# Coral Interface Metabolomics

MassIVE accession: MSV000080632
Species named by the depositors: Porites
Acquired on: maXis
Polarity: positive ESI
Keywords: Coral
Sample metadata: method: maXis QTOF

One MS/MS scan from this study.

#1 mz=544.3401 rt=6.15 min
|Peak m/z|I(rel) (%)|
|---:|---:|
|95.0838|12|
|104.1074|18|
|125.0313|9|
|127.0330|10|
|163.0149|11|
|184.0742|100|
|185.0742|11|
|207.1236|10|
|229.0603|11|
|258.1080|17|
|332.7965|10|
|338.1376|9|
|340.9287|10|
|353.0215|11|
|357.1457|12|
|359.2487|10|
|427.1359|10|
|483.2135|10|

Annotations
1 (544.3401): [M+H]+ of LPC 20:4, C28H50NO7P (rule-based lipid annotation). Double-bond position and branching are not determined.
Annotated peaks: m/z 104.1074 C5H14NO+ | m/z 163.0149 C5H8O4P+ | m/z 184.0742 C5H15NO4P+ | m/z 338.1376 C13H25NO7P+ | m/z 357.1457 C17H26O6P+ loss of C11H25NO
